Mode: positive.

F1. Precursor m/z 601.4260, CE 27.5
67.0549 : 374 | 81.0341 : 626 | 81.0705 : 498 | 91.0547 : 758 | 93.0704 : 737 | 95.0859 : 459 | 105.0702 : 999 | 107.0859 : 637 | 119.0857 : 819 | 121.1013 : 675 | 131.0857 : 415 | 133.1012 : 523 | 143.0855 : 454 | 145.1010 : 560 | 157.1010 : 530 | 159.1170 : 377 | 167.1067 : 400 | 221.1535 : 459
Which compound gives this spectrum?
Ion formula C40H57O4+; adduct and structure open.
Fragment ions: m/z 67.0549 C5H7+; m/z 81.0341 C5H5O+; m/z 81.0705 C6H9+; m/z 91.0547 C7H7+; m/z 93.0704 C7H9+; m/z 95.0859 C7H11+; m/z 105.0702 C8H9+; m/z 107.0859 C8H11+; m/z 119.0857 C9H11+; m/z 121.1013 C9H13+; m/z 131.0857 C10H11+; m/z 133.1012 C10H13+; m/z 143.0855 C11H11+; m/z 145.1010 C11H13+; m/z 157.1010 C12H13+; m/z 159.1170 C12H15+; m/z 167.1067 C10H15O2+; m/z 221.1535 C14H21O2+

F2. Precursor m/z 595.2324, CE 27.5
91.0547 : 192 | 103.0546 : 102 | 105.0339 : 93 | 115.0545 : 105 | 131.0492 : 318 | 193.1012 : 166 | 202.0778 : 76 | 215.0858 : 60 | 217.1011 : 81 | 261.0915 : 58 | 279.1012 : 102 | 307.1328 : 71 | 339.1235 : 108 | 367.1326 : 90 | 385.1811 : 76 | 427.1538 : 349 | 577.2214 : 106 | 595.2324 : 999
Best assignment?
Ion formula C36H35O8+; adduct and structure open.
Fragment ions: m/z 91.0547 C7H7+; m/z 103.0546 C8H7+; m/z 105.0339 C7H5O+; m/z 115.0545 C9H7+; m/z 131.0492 C9H7O+; m/z 193.1012 C15H13+; m/z 202.0778 C16H10+•; m/z 215.0858 C17H11+; m/z 217.1011 C17H13+; m/z 261.0915 C18H13O2+; m/z 279.1012 C18H15O3+; m/z 307.1328 C20H19O3+; m/z 339.1235 C20H19O5+; m/z 367.1326 C25H19O3+; m/z 385.1811 C26H25O3+; m/z 427.1538 C27H23O5+ (C9H12O3 lost); m/z 577.2214 C36H33O7+ (H2O lost); m/z 595.2324 precursor

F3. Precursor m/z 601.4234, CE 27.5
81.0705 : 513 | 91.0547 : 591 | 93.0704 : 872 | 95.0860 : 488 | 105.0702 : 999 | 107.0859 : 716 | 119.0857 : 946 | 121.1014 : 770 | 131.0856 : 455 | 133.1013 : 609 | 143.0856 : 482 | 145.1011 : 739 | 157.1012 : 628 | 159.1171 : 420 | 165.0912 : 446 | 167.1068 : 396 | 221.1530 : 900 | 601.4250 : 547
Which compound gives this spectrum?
Ion formula C40H57O4+; adduct and structure open.
Fragment ions: m/z 81.0705 C6H9+; m/z 91.0547 C7H7+; m/z 93.0704 C7H9+; m/z 95.0860 C7H11+; m/z 105.0702 C8H9+; m/z 107.0859 C8H11+; m/z 119.0857 C9H11+; m/z 121.1014 C9H13+; m/z 131.0856 C10H11+; m/z 133.1013 C10H13+; m/z 143.0856 C11H11+; m/z 145.1011 C11H13+; m/z 157.1012 C12H13+; m/z 159.1171 C12H15+; m/z 165.0912 C10H13O2+; m/z 167.1068 C10H15O2+; m/z 221.1530 C14H21O2+; m/z 601.4250 precursor

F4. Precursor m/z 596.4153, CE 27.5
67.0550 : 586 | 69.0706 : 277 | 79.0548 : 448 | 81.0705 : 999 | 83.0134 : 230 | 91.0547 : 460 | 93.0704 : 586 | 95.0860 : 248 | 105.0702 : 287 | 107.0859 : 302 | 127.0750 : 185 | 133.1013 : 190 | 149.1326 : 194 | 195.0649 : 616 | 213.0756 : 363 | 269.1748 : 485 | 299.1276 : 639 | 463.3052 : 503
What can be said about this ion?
C33H58NO8+; most likely C33H54O8 as [M+NH4]+. No structure assigned.
Fragment ions: m/z 67.0550 C5H7+; m/z 69.0706 C5H9+; m/z 79.0548 C6H7+; m/z 81.0705 C6H9+; m/z 83.0134 C4H3O2+; m/z 91.0547 C7H7+; m/z 93.0704 C7H9+; m/z 95.0860 C7H11+; m/z 105.0702 C8H9+; m/z 107.0859 C8H11+; m/z 127.0750 C7H11O2+; m/z 133.1013 C10H13+; m/z 149.1326 C11H17+; m/z 195.0649 C10H11O4+; m/z 213.0756 C10H13O5+; m/z 269.1748 C15H25O4+; m/z 299.1276 C18H19O4+; m/z 463.3052 C27H43O6+ (C6H15NO2 lost)

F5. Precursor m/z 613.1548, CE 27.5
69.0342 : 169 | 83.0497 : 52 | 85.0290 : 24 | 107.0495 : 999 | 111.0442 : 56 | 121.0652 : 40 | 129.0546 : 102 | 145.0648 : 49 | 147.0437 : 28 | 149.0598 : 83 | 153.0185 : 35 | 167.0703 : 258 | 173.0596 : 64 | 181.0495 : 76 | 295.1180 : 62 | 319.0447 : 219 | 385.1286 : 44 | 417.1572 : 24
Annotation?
C30H29O14+; most likely C30H28O14 as [M+H]+. No structure assigned.
Candidates for C30H28O14 [M+H]+, with the chance of each: CC1OC(Oc2c(-c3cc(O)c(O)c(O)c3)oc3cc(O)cc(O)c3c2=O)C(O)C(O)C1OC(=O)CCc1ccc(O)cc1 (in silico): 14%; CC1OC(Oc2c(-c3cc(O)c(O)c(O)c3)oc3cc(O)cc(O)c3c2=O)C(O)C(OC(=O)CCc2ccc(O)cc2)C1O (in silico): 9%; other: 77%
Fragment ions: m/z 69.0342 C4H5O+; m/z 83.0497 C5H7O+; m/z 107.0495 C7H7O+; m/z 111.0442 C6H7O2+; m/z 121.0652 C8H9O+; m/z 129.0546 C6H9O3+; m/z 145.0648 C10H9O+; m/z 149.0598 C9H9O2+; m/z 167.0703 C9H11O3+; m/z 173.0596 C11H9O2+; m/z 181.0495 C9H9O4+; m/z 295.1180 C15H19O6+; m/z 319.0447 C15H11O8+; m/z 385.1286 C21H21O7+

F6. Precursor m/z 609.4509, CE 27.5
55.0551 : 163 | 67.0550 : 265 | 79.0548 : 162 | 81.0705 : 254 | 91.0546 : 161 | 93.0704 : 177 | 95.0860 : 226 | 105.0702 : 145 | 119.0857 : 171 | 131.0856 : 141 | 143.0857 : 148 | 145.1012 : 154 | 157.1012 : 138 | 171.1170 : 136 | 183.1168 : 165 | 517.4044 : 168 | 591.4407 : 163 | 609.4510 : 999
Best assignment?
Ion formula C39H61O5+; adduct and structure open.
Fragment ions: m/z 55.0551 C4H7+; m/z 67.0550 C5H7+; m/z 79.0548 C6H7+; m/z 81.0705 C6H9+; m/z 91.0546 C7H7+; m/z 93.0704 C7H9+; m/z 95.0860 C7H11+; m/z 105.0702 C8H9+; m/z 119.0857 C9H11+; m/z 131.0856 C10H11+; m/z 143.0857 C11H11+; m/z 145.1012 C11H13+; m/z 157.1012 C12H13+; m/z 171.1170 C13H15+; m/z 183.1168 C14H15+; m/z 517.4044 C36H53O2+ (C3H8O3 lost); m/z 591.4407 C39H59O4+ (H2O lost); m/z 609.4510 precursor

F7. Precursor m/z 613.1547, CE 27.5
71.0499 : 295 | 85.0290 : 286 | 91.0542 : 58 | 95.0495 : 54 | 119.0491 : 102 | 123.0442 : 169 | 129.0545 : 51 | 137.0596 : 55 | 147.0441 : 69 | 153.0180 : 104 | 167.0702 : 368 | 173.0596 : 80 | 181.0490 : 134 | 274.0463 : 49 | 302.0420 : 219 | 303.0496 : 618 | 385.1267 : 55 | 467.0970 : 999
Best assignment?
C30H29O14+; most likely C30H28O14 as [M+H]+. No structure assigned. Class: Flavonoids.
Candidates for C30H28O14 [M+H]+, with the chance of each: CC1OC(Oc2c(-c3ccc4c(c3)OC(c3ccc(O)c(O)c3)C(CO)O4)oc3cc(O)cc(O)c3c2=O)C(O)C(O)C1O (in silico): 11%; other: 89%
Fragment ions: m/z 71.0499 C4H7O+; m/z 85.0290 C4H5O2+; m/z 91.0542 C7H7+; m/z 95.0495 C6H7O+; m/z 119.0491 C8H7O+; m/z 123.0442 C7H7O2+; m/z 129.0545 C6H9O3+; m/z 137.0596 C8H9O2+; m/z 147.0441 C9H7O2+; m/z 153.0180 C7H5O4+; m/z 167.0702 C9H11O3+; m/z 173.0596 C11H9O2+; m/z 181.0490 C9H9O4+; m/z 302.0420 C15H10O7+•; m/z 303.0496 C15H11O7+; m/z 467.0970 C24H19O10+ (C6H10O4 lost)

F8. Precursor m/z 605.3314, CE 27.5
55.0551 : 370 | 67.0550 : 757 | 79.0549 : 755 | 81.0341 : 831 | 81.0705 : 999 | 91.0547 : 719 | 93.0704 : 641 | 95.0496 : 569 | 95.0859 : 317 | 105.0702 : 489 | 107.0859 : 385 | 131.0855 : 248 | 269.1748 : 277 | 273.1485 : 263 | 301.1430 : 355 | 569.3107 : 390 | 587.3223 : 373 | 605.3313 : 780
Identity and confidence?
Ion formula C33H49O10+; adduct and structure open.
Fragment ions: m/z 55.0551 C4H7+; m/z 67.0550 C5H7+; m/z 79.0549 C6H7+; m/z 81.0341 C5H5O+; m/z 81.0705 C6H9+; m/z 91.0547 C7H7+; m/z 93.0704 C7H9+; m/z 95.0496 C6H7O+; m/z 95.0859 C7H11+; m/z 105.0702 C8H9+; m/z 107.0859 C8H11+; m/z 131.0855 C10H11+; m/z 269.1748 C15H25O4+; m/z 273.1485 C17H21O3+; m/z 301.1430 C18H21O4+; m/z 569.3107 C33H45O8+ (2 H2O lost); m/z 587.3223 C33H47O9+ (H2O lost); m/z 605.3313 precursor

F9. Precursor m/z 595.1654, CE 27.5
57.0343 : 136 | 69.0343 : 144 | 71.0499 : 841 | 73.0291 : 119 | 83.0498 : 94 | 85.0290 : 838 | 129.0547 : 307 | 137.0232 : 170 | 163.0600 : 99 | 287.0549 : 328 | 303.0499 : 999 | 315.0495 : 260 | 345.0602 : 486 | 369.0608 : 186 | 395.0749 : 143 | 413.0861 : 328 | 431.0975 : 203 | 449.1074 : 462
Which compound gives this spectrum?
Ion formula C27H31O15+; adduct and structure open.
Fragment ions: m/z 57.0343 C3H5O+; m/z 69.0343 C4H5O+; m/z 71.0499 C4H7O+; m/z 73.0291 C3H5O2+; m/z 83.0498 C5H7O+; m/z 85.0290 C4H5O2+; m/z 129.0547 C6H9O3+; m/z 137.0232 C7H5O3+; m/z 163.0600 C6H11O5+; m/z 287.0549 C15H11O6+; m/z 303.0499 C15H11O7+; m/z 315.0495 C16H11O7+; m/z 345.0602 C17H13O8+; m/z 369.0608 C19H13O8+; m/z 413.0861 C21H17O9+ (C6H14O6 lost); m/z 431.0975 C21H19O10+ (C6H12O5 lost); m/z 449.1074 C21H21O11+ (C6H10O4 lost)

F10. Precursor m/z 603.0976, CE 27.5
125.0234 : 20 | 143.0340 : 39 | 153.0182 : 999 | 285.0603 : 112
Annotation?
Ion formula C27H23O16+; adduct and structure open.
Fragment ions: m/z 153.0182 C7H5O4+; m/z 285.0603 C12H13O8+

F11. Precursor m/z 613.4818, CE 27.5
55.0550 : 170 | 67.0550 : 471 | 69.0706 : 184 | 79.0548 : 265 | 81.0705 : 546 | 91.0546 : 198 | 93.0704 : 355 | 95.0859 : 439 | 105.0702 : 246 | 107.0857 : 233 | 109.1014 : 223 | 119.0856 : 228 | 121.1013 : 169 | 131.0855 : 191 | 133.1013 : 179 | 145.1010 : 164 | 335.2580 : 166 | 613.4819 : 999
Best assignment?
C39H65O5+; most likely C39H64O5 as [M+H]+. No structure assigned. Class: Glycerolipids.
Fragment ions: m/z 55.0550 C4H7+; m/z 67.0550 C5H7+; m/z 69.0706 C5H9+; m/z 79.0548 C6H7+; m/z 81.0705 C6H9+; m/z 91.0546 C7H7+; m/z 93.0704 C7H9+; m/z 95.0859 C7H11+; m/z 105.0702 C8H9+; m/z 107.0857 C8H11+; m/z 109.1014 C8H13+; m/z 119.0856 C9H11+; m/z 121.1013 C9H13+; m/z 131.0855 C10H11+; m/z 133.1013 C10H13+; m/z 145.1010 C11H13+; m/z 335.2580 C21H35O3+; m/z 613.4819 precursor

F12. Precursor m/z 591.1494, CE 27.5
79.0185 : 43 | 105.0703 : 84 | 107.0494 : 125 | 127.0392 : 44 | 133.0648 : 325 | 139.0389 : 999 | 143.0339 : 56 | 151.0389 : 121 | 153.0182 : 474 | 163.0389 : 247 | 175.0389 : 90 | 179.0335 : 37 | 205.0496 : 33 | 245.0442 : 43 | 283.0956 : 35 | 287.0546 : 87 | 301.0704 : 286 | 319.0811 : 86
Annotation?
C31H27O12+; most likely C31H26O12 as [M+H]+. No structure assigned. Class: Flavonoids.
Fragment ions: m/z 79.0185 C5H3O+; m/z 105.0703 C8H9+; m/z 107.0494 C7H7O+; m/z 127.0392 C6H7O3+; m/z 133.0648 C9H9O+; m/z 139.0389 C7H7O3+; m/z 143.0339 C6H7O4+; m/z 151.0389 C8H7O3+; m/z 153.0182 C7H5O4+; m/z 163.0389 C9H7O3+; m/z 175.0389 C10H7O3+; m/z 245.0442 C13H9O5+; m/z 287.0546 C15H11O6+; m/z 301.0704 C16H13O6+; m/z 319.0811 C16H15O7+

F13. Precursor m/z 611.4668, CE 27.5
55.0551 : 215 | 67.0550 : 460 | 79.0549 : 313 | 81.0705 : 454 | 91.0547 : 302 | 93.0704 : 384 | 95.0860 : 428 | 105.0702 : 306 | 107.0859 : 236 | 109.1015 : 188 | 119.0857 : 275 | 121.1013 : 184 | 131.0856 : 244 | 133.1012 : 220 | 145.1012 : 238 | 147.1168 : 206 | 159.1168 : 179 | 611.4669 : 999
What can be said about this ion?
Ion formula C39H63O5+; adduct and structure open.
Fragment ions: m/z 55.0551 C4H7+; m/z 67.0550 C5H7+; m/z 79.0549 C6H7+; m/z 81.0705 C6H9+; m/z 91.0547 C7H7+; m/z 93.0704 C7H9+; m/z 95.0860 C7H11+; m/z 105.0702 C8H9+; m/z 107.0859 C8H11+; m/z 109.1015 C8H13+; m/z 119.0857 C9H11+; m/z 121.1013 C9H13+; m/z 131.0856 C10H11+; m/z 133.1012 C10H13+; m/z 145.1012 C11H13+; m/z 147.1168 C11H15+; m/z 159.1168 C12H15+; m/z 611.4669 precursor

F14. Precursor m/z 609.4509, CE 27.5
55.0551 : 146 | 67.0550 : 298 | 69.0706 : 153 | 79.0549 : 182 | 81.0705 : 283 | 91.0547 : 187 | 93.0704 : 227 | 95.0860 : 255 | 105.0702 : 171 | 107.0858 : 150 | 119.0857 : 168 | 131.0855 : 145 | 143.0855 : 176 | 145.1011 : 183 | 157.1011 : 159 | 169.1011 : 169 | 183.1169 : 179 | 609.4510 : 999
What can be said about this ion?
Ion formula C39H61O5+; adduct and structure open.
Fragment ions: m/z 55.0551 C4H7+; m/z 67.0550 C5H7+; m/z 69.0706 C5H9+; m/z 79.0549 C6H7+; m/z 81.0705 C6H9+; m/z 91.0547 C7H7+; m/z 93.0704 C7H9+; m/z 95.0860 C7H11+; m/z 105.0702 C8H9+; m/z 107.0858 C8H11+; m/z 119.0857 C9H11+; m/z 131.0855 C10H11+; m/z 143.0855 C11H11+; m/z 145.1011 C11H13+; m/z 157.1011 C12H13+; m/z 169.1011 C13H13+; m/z 183.1169 C14H15+; m/z 609.4510 precursor

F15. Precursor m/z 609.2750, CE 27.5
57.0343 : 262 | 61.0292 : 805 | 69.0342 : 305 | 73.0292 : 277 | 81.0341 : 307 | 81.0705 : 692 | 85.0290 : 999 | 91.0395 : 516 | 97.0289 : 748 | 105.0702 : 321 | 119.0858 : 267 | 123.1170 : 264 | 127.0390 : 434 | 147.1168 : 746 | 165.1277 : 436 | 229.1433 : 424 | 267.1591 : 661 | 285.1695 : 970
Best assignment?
Ion formula C27H45O15+; adduct and structure open.
Fragment ions: m/z 57.0343 C3H5O+; m/z 61.0292 C2H5O2+; m/z 69.0342 C4H5O+; m/z 73.0292 C3H5O2+; m/z 81.0341 C5H5O+; m/z 81.0705 C6H9+; m/z 85.0290 C4H5O2+; m/z 91.0395 C3H7O3+; m/z 97.0289 C5H5O2+; m/z 105.0702 C8H9+; m/z 119.0858 C9H11+; m/z 123.1170 C9H15+; m/z 127.0390 C6H7O3+; m/z 147.1168 C11H15+; m/z 165.1277 C11H17O+; m/z 229.1433 C12H21O4+; m/z 267.1591 C15H23O4+; m/z 285.1695 C15H25O5+

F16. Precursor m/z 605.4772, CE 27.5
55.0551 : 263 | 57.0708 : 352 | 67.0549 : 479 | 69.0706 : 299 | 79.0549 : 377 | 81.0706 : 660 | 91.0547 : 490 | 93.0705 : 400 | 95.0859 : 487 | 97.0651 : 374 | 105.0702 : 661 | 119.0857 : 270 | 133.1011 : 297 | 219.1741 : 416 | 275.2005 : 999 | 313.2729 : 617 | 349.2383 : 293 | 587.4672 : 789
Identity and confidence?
Ion formula C37H65O6+; adduct and structure open.
Fragment ions: m/z 55.0551 C4H7+; m/z 57.0708 C4H9+; m/z 67.0549 C5H7+; m/z 69.0706 C5H9+; m/z 79.0549 C6H7+; m/z 81.0706 C6H9+; m/z 91.0547 C7H7+; m/z 93.0705 C7H9+; m/z 95.0859 C7H11+; m/z 97.0651 C6H9O+; m/z 105.0702 C8H9+; m/z 119.0857 C9H11+; m/z 133.1011 C10H13+; m/z 219.1741 C15H23O+; m/z 275.2005 C18H27O2+; m/z 349.2383 C21H33O4+; m/z 587.4672 C37H63O5+ (H2O lost)

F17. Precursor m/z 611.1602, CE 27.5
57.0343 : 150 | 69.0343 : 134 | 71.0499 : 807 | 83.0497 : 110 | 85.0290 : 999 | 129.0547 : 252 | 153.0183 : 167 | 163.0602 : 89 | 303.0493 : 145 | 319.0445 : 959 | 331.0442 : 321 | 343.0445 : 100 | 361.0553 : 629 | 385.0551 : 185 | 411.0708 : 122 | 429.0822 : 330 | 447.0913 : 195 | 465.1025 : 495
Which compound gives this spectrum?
Ion formula C27H31O16+; adduct and structure open. Class: Flavonoids.
Fragment ions: m/z 57.0343 C3H5O+; m/z 69.0343 C4H5O+; m/z 71.0499 C4H7O+; m/z 83.0497 C5H7O+; m/z 85.0290 C4H5O2+; m/z 129.0547 C6H9O3+; m/z 153.0183 C7H5O4+; m/z 163.0602 C6H11O5+; m/z 303.0493 C15H11O7+; m/z 319.0445 C15H11O8+; m/z 331.0442 C16H11O8+; m/z 343.0445 C17H11O8+; m/z 361.0553 C17H13O9+; m/z 385.0551 C19H13O9+; m/z 429.0822 C21H17O10+ (C6H14O6 lost); m/z 447.0913 C21H19O11+ (C6H12O5 lost); m/z 465.1025 C21H21O12+ (C6H10O4 lost)

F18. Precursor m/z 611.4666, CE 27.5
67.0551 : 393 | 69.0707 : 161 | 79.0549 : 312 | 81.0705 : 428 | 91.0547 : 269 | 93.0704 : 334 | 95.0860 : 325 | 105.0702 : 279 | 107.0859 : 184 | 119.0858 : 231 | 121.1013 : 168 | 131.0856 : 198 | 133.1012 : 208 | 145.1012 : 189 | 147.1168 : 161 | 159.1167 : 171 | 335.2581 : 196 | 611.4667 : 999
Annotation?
Ion formula C39H63O5+; adduct and structure open.
Fragment ions: m/z 67.0551 C5H7+; m/z 69.0707 C5H9+; m/z 79.0549 C6H7+; m/z 81.0705 C6H9+; m/z 91.0547 C7H7+; m/z 93.0704 C7H9+; m/z 95.0860 C7H11+; m/z 105.0702 C8H9+; m/z 107.0859 C8H11+; m/z 119.0858 C9H11+; m/z 121.1013 C9H13+; m/z 131.0856 C10H11+; m/z 133.1012 C10H13+; m/z 145.1012 C11H13+; m/z 147.1168 C11H15+; m/z 159.1167 C12H15+; m/z 335.2581 C21H35O3+; m/z 611.4667 precursor

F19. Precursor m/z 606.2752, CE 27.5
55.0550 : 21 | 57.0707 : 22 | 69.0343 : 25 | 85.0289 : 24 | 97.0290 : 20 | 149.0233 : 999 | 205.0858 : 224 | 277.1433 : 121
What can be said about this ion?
C27H44NO14+; most likely C27H40O14 as [M+NH4]+. No structure assigned.
Fragment ions: m/z 149.0233 C8H5O3+; m/z 205.0858 C12H13O3+; m/z 277.1433 C16H21O4+

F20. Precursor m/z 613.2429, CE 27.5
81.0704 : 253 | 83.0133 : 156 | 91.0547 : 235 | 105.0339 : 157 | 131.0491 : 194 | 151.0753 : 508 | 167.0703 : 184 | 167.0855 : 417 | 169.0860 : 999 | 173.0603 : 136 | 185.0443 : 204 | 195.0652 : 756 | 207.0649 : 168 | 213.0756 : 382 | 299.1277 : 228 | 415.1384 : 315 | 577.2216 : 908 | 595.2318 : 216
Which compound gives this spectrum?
Best formula C36H36O9 as [M+H]+; not identified further.
Fragment ions: m/z 81.0704 C6H9+; m/z 83.0133 C4H3O2+; m/z 91.0547 C7H7+; m/z 105.0339 C7H5O+; m/z 131.0491 C9H7O+; m/z 151.0753 C9H11O2+; m/z 167.0703 C9H11O3+; m/z 167.0855 C13H11+; m/z 169.0860 C9H13O3+; m/z 173.0603 C11H9O2+; m/z 185.0443 C8H9O5+; m/z 195.0652 C10H11O4+; m/z 207.0649 C11H11O4+; m/z 213.0756 C10H13O5+; m/z 299.1277 C18H19O4+; m/z 415.1384 C22H23O8+ (C14H14O lost); m/z 577.2216 C36H33O7+ (2 H2O lost); m/z 595.2318 C36H35O8+ (H2O lost)

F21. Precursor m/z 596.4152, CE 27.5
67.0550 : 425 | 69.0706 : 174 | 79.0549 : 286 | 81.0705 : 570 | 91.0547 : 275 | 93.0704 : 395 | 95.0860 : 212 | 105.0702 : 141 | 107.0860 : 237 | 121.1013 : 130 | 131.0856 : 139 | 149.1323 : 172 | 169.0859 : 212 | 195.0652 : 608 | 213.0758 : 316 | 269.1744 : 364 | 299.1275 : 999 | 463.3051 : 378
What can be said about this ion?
C33H58NO8+; most likely C33H54O8 as [M+NH4]+. No structure assigned.
Fragment ions: m/z 67.0550 C5H7+; m/z 69.0706 C5H9+; m/z 79.0549 C6H7+; m/z 81.0705 C6H9+; m/z 91.0547 C7H7+; m/z 93.0704 C7H9+; m/z 95.0860 C7H11+; m/z 105.0702 C8H9+; m/z 107.0860 C8H11+; m/z 121.1013 C9H13+; m/z 131.0856 C10H11+; m/z 149.1323 C11H17+; m/z 169.0859 C9H13O3+; m/z 195.0652 C10H11O4+; m/z 213.0758 C10H13O5+; m/z 269.1744 C15H25O4+; m/z 299.1275 C18H19O4+; m/z 463.3051 C27H43O6+ (C6H15NO2 lost)

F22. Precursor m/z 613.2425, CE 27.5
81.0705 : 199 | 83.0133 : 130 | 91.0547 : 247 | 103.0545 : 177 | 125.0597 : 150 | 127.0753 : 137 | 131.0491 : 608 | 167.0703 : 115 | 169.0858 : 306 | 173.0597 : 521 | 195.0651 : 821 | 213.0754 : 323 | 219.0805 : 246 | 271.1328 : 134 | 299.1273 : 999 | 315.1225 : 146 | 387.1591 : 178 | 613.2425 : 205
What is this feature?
C36H37O9+; most likely C36H36O9 as [M+H]+. No structure assigned.
Fragment ions: m/z 81.0705 C6H9+; m/z 83.0133 C4H3O2+; m/z 91.0547 C7H7+; m/z 103.0545 C8H7+; m/z 125.0597 C7H9O2+; m/z 127.0753 C7H11O2+; m/z 131.0491 C9H7O+; m/z 167.0703 C9H11O3+; m/z 169.0858 C9H13O3+; m/z 173.0597 C11H9O2+; m/z 195.0651 C10H11O4+; m/z 213.0754 C10H13O5+; m/z 219.0805 C16H11O+; m/z 271.1328 C17H19O3+; m/z 299.1273 C18H19O4+; m/z 315.1225 C18H19O5+; m/z 387.1591 C25H23O4+; m/z 613.2425 precursor

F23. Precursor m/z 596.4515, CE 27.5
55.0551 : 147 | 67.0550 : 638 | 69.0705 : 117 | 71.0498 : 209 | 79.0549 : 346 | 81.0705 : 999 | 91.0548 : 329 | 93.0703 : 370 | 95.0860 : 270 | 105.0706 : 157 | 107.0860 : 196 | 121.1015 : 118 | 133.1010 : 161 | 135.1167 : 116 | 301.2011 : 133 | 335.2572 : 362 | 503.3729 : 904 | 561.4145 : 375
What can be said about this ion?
C34H62NO7+; most likely C34H58O7 as [M+NH4]+. No structure assigned.
Fragment ions: m/z 55.0551 C4H7+; m/z 67.0550 C5H7+; m/z 69.0705 C5H9+; m/z 71.0498 C4H7O+; m/z 79.0549 C6H7+; m/z 81.0705 C6H9+; m/z 91.0548 C7H7+; m/z 93.0703 C7H9+; m/z 95.0860 C7H11+; m/z 105.0706 C8H9+; m/z 107.0860 C8H11+; m/z 121.1015 C9H13+; m/z 133.1010 C10H13+; m/z 135.1167 C10H15+; m/z 301.2011 C16H29O5+; m/z 503.3729 C31H51O5+ (C3H11NO2 lost); m/z 561.4145 C34H57O6+ (H2O + NH3 lost)

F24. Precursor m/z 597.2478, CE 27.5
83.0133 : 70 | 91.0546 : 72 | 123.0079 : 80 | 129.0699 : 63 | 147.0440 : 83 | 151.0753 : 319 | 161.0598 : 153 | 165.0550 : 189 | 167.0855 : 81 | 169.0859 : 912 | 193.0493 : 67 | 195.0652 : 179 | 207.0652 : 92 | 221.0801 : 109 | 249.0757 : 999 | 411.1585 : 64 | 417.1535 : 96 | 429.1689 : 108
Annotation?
Tentative composition C36H37O8+.
Fragment ions: m/z 83.0133 C4H3O2+; m/z 91.0546 C7H7+; m/z 129.0699 C10H9+; m/z 147.0440 C9H7O2+; m/z 151.0753 C9H11O2+; m/z 161.0598 C10H9O2+; m/z 165.0550 C9H9O3+; m/z 167.0855 C13H11+; m/z 169.0859 C9H13O3+; m/z 193.0493 C10H9O4+; m/z 195.0652 C10H11O4+; m/z 207.0652 C11H11O4+; m/z 221.0801 C12H13O4+; m/z 249.0757 C13H13O5+; m/z 411.1585 C27H23O4+ (C9H14O4 lost); m/z 417.1535 C22H25O8+ (C14H12 lost); m/z 429.1689 C27H25O5+ (C9H12O3 lost)

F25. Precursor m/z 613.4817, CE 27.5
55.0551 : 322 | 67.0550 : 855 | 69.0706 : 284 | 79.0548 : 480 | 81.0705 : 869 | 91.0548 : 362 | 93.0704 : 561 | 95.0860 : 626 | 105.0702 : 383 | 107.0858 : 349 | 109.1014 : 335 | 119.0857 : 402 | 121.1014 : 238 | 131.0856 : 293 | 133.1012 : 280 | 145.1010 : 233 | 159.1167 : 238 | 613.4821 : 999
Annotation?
C39H65O5+; most likely C39H64O5 as [M+H]+. No structure assigned. Class: Glycerolipids.
Fragment ions: m/z 55.0551 C4H7+; m/z 67.0550 C5H7+; m/z 69.0706 C5H9+; m/z 79.0548 C6H7+; m/z 81.0705 C6H9+; m/z 91.0548 C7H7+; m/z 93.0704 C7H9+; m/z 95.0860 C7H11+; m/z 105.0702 C8H9+; m/z 107.0858 C8H11+; m/z 109.1014 C8H13+; m/z 119.0857 C9H11+; m/z 121.1014 C9H13+; m/z 131.0856 C10H11+; m/z 133.1012 C10H13+; m/z 145.1010 C11H13+; m/z 159.1167 C12H15+; m/z 613.4821 precursor

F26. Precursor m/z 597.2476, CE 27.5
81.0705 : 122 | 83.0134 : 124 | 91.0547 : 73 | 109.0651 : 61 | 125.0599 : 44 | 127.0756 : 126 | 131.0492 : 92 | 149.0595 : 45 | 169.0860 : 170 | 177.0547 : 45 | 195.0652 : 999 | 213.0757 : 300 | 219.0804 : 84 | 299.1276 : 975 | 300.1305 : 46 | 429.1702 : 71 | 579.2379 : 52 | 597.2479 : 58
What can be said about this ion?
Ion C36H37O8+. It halves on fragmentation, so it may be [2M+H]+ of C18H18O4.
Fragment ions: m/z 81.0705 C6H9+; m/z 83.0134 C4H3O2+; m/z 91.0547 C7H7+; m/z 109.0651 C7H9O+; m/z 125.0599 C7H9O2+; m/z 127.0756 C7H11O2+; m/z 131.0492 C9H7O+; m/z 149.0595 C9H9O2+; m/z 169.0860 C9H13O3+; m/z 177.0547 C10H9O3+; m/z 195.0652 C10H11O4+; m/z 213.0757 C10H13O5+; m/z 219.0804 C16H11O+; m/z 299.1276 C18H19O4+; m/z 429.1702 C27H25O5+ (C9H12O3 lost); m/z 579.2379 C36H35O7+ (H2O lost); m/z 597.2479 precursor

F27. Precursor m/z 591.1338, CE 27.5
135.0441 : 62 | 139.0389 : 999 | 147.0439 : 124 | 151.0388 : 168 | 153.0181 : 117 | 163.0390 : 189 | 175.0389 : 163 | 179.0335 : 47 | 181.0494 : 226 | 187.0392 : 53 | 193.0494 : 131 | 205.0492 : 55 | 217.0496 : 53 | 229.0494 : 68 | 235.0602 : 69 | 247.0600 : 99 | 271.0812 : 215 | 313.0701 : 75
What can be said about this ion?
Tentative composition C27H27O15+.
Fragment ions: m/z 135.0441 C8H7O2+; m/z 139.0389 C7H7O3+; m/z 147.0439 C9H7O2+; m/z 151.0388 C8H7O3+; m/z 153.0181 C7H5O4+; m/z 163.0390 C9H7O3+; m/z 175.0389 C10H7O3+; m/z 179.0335 C9H7O4+; m/z 181.0494 C9H9O4+; m/z 187.0392 C11H7O3+; m/z 193.0494 C10H9O4+; m/z 205.0492 C11H9O4+; m/z 217.0496 C12H9O4+; m/z 229.0494 C13H9O4+; m/z 235.0602 C12H11O5+; m/z 247.0600 C13H11O5+; m/z 271.0812 C12H15O7+; m/z 313.0701 C17H13O6+

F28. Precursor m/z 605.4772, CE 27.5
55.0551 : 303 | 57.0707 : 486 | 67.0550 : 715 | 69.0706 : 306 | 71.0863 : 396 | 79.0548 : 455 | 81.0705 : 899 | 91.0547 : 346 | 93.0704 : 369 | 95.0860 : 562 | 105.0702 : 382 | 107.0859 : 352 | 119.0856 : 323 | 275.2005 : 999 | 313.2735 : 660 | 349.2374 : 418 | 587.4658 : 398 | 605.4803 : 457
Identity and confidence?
Ion formula C37H65O6+; adduct and structure open.
Fragment ions: m/z 55.0551 C4H7+; m/z 57.0707 C4H9+; m/z 67.0550 C5H7+; m/z 69.0706 C5H9+; m/z 71.0863 C5H11+; m/z 79.0548 C6H7+; m/z 81.0705 C6H9+; m/z 91.0547 C7H7+; m/z 93.0704 C7H9+; m/z 95.0860 C7H11+; m/z 105.0702 C8H9+; m/z 107.0859 C8H11+; m/z 119.0856 C9H11+; m/z 275.2005 C18H27O2+; m/z 313.2735 C19H37O3+; m/z 349.2374 C21H33O4+; m/z 587.4658 C37H63O5+ (H2O lost); m/z 605.4803 precursor

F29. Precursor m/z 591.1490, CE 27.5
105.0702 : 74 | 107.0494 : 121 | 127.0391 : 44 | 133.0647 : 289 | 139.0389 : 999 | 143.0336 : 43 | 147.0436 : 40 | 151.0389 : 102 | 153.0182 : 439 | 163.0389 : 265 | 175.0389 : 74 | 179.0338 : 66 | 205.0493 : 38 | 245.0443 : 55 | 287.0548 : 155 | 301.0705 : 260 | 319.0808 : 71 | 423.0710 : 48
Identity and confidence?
C31H27O12+; most likely C31H26O12 as [M+H]+. No structure assigned.
Fragment ions: m/z 105.0702 C8H9+; m/z 107.0494 C7H7O+; m/z 127.0391 C6H7O3+; m/z 133.0647 C9H9O+; m/z 139.0389 C7H7O3+; m/z 143.0336 C6H7O4+; m/z 147.0436 C9H7O2+; m/z 151.0389 C8H7O3+; m/z 153.0182 C7H5O4+; m/z 163.0389 C9H7O3+; m/z 175.0389 C10H7O3+; m/z 179.0338 C9H7O4+; m/z 245.0443 C13H9O5+; m/z 287.0548 C15H11O6+; m/z 301.0705 C16H13O6+; m/z 319.0808 C16H15O7+; m/z 423.0710 C22H15O9+ (C9H12O3 lost)

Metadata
Organism listed for the study: Morella rubra
Instrument: Q Exactive
Project: Reference metabolome of Morella rubra, several tissues, redundant spectra removed
